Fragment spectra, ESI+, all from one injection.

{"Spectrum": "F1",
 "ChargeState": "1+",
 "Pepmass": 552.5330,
 "data": [[252.2680,127,"C17H34N+"],[264.2681,989,"C18H34N+"],[270.2771,32],[282.2789,196,"C18H36NO+"],[504.5116,59,"C34H66NO+ loss of CH4O2"],[516.5132,177,"C35H66NO+ loss of 2 H2O"],[534.5225,999,"C35H68NO2+ loss of H2O"],[552.5339,224,"precursor"]]}
Result: ceramide; Cer 18:1;O2/17:0; C35H69NO3; [M+H]+. RT 7.1 min.

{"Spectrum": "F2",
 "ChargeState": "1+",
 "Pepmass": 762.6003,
 "data": [[86.0976,7],[125.0000,24,"C2H6O4P+"],[184.0729,327,"C5H15NO4P+"],[184.9611,10],[492.3427,12],[510.3544,18,"C25H53NO7P+"],[579.5344,8],[760.1531,61],[762.5957,999,"precursor"]]}
Result: phosphatidylcholine; PC 34:0; C42H84NO8P; [M+H]+. Only the total of carbons and double bonds is known. RT 7.2 min.

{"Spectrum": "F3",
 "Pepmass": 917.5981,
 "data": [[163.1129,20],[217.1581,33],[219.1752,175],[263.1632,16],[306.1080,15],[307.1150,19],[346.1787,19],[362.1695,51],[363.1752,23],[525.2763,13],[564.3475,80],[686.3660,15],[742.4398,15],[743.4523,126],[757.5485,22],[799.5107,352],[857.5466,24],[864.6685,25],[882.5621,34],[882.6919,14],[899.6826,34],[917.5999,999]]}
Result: Unassigned. RT 6.2 min.

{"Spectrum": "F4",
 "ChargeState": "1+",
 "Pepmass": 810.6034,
 "data": [[86.0975,11,"C5H12N+"],[124.9998,24,"C2H6O4P+"],[184.0724,235,"C5H15NO4P+"],[184.8496,13],[184.8638,10],[184.9613,19],[185.0682,20],[185.1680,14],[506.3573,8],[524.3689,25,"C26H55NO7P+"],[526.3264,11,"C28H49NO6P+"],[627.5281,7],[807.9960,77],[810.5937,999,"precursor"]]}
Result: Lipid: PC 38:4 (C46H84NO8P, [M+H]+). RT 6.9 min.

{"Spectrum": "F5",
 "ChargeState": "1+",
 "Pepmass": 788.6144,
 "data": [[86.0980,9],[125.0004,21,"C2H6O4P+"],[184.0735,288,"C5H15NO4P+"],[184.9624,12],[185.0736,8],[504.3438,7],[524.3695,18,"C26H55NO7P+"],[605.5492,9],[786.0826,61],[788.6127,999,"precursor"]]}
Result: phosphatidylcholine; PC 36:1; C44H86NO8P; [M+H]+. RT 7.3 min.

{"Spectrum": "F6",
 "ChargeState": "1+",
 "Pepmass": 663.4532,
 "data": [[327.0771,11],[369.3509,12],[383.1415,32,"C22H24O4P+"],[384.3315,9],[385.3371,11],[439.2048,115,"C26H32O4P+"],[495.2642,390,"C30H40O4P+"],[551.3271,359,"C34H48O4P+"],[607.3889,449,"C38H56O4P+ loss of C4H8"],[663.4513,999,"precursor"]]}
Result: Putatively Tris(2,4-di-tert-butylphenyl)phosphate (C42H63O4P, [M+H]+): CC(C)(C)c1ccc(OP(=O)(Oc2ccc(C(C)(C)C)cc2C(C)(C)C)Oc2ccc(C(C)(C)C)cc2C(C)(C)C)c(C(C)(C)C)c1. (Organic acids and derivatives > Organic phosphoric acids and derivatives). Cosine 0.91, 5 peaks. RT 7.6 min.

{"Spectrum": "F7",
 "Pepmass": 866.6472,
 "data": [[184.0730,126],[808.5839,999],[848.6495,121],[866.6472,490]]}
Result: Unassigned. RT 6.5 min.

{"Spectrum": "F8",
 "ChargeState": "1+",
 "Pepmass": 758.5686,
 "data": [[86.0979,15],[125.0002,33,"C2H6O4P+"],[184.0732,354,"C5H15NO4P+"],[184.8500,20],[184.8656,13],[184.9625,27],[185.0683,24],[185.1691,17],[478.3275,9],[496.3391,30,"C24H51NO7P+"],[502.3281,13],[575.5021,13],[756.1351,89],[758.5652,999,"precursor"]]}
Result: phosphatidylcholine; PC 34:2; C42H80NO8P; [M+H]+. Sum composition; the individual chains are not resolved. RT 6.4 min.

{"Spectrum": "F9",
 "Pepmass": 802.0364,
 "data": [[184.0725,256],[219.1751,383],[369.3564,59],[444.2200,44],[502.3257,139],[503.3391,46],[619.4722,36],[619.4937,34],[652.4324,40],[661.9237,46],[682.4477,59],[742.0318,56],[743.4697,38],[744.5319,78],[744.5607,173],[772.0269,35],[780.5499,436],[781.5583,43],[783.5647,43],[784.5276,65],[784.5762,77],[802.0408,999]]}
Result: Unassigned. RT 5.9 min.

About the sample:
Sample origin: Rattus norvegicus
Sample: method: reversed phase LC-QTOF; treatment: caloric restriction 40%; feeding state: Fed; material: plasma; time: 52 weeks of diet; genotype: low capacity runner
Title: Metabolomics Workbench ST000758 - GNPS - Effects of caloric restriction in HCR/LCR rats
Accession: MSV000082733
